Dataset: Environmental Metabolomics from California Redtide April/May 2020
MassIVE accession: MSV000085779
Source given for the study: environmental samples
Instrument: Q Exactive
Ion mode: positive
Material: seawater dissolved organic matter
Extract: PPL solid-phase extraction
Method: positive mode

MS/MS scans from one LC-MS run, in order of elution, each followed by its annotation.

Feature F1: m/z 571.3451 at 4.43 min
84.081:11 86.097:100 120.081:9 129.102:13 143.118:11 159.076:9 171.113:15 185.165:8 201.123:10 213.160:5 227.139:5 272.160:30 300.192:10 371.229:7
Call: The ion is C26H47N6O8+. This ion alone may not settle the call. Confidence 0.91.
Peaks: 371.229 = C17H31N4O5+; 300.192 = C14H26N3O4+; 272.160 = C12H22N3O4+; 227.139 = C11H19N2O3+; 213.160 = C11H21N2O2+; 201.123 = C9H17N2O3+; 185.165 = C10H21N2O+; 171.113 = C8H15N2O2+; 159.076 = C6H11N2O3+; 143.118 = C7H15N2O+; 129.102 = C6H13N2O+; 120.081 = C8H10N+; 86.097 = C5H12N+; 84.081 = C5H10N+

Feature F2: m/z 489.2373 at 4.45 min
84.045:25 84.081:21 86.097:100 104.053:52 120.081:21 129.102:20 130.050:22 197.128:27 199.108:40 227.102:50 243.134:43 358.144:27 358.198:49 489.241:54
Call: C21H37N4O7S+; most likely C21H36N4O7S as [M+H]+. No structure assigned. Confidence 0.99.
Peaks: 489.241 = C21H37N4O7S+ precursor; 358.198 = C16H28N3O6+; 243.134 = C11H19N2O4+; 227.102 = C10H15N2O4+; 199.108 = C9H15N2O3+; 197.128 = C10H17N2O2+; 130.050 = C5H8NO3+; 129.102 = C6H13N2O+; 120.081 = C8H10N+; 104.053 = C4H10NS+; 86.097 = C5H12N+; 84.081 = C5H10N+; 84.045 = C4H6NO+

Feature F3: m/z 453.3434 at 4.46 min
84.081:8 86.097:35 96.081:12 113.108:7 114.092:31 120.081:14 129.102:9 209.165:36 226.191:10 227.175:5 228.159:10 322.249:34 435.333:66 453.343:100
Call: The ion is C24H45N4O4+. Confidence 0.99.
Peaks: 453.343 = C24H45N4O4+ precursor; 435.333 = C24H43N4O3+ (loss of H2O); 322.249 = C18H32N3O2+; 228.159 = C12H22NO3+; 227.175 = C12H23N2O2+; 226.191 = C12H24N3O+; 209.165 = C12H21N2O+; 129.102 = C6H13N2O+; 120.081 = C8H10N+; 114.092 = C6H12NO+; 113.108 = C6H13N2+; 96.081 = C6H10N+; 86.097 = C5H12N+; 84.081 = C5H10N+

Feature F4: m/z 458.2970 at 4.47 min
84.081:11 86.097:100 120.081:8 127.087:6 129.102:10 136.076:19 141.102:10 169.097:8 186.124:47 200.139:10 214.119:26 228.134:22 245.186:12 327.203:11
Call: C21H40N5O6+; most likely C21H39N5O6 as [M+H]+. No structure assigned. Confidence 0.98.
Peaks: 327.203 = C15H27N4O4+; 245.186 = C12H25N2O3+; 228.134 = C10H18N3O3+; 214.119 = C9H16N3O3+; 200.139 = C9H18N3O2+; 186.124 = C8H16N3O2+; 169.097 = C8H13N2O2+; 141.102 = C7H13N2O+; 136.076 = C8H10NO+; 129.102 = C6H13N2O+; 127.087 = C6H11N2O+; 120.081 = C8H10N+; 86.097 = C5H12N+; 84.081 = C5H10N+

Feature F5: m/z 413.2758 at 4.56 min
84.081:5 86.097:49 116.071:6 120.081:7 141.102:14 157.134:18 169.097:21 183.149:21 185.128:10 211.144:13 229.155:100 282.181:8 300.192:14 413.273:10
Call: C20H37N4O5+; most likely C20H36N4O5 as [M+H]+. No structure assigned. Class: Polypeptides. Confidence 0.99.
Peaks: 413.273 = C20H37N4O5+ precursor; 300.192 = C14H26N3O4+; 282.181 = C14H24N3O3+; 229.155 = C11H21N2O3+; 211.144 = C11H19N2O2+; 185.128 = C9H17N2O2+; 183.149 = C10H19N2O+; 169.097 = C8H13N2O2+; 157.134 = C8H17N2O+; 141.102 = C7H13N2O+; 120.081 = C8H10N+; 116.071 = C5H10NO2+; 86.097 = C5H12N+; 84.081 = C5H10N+
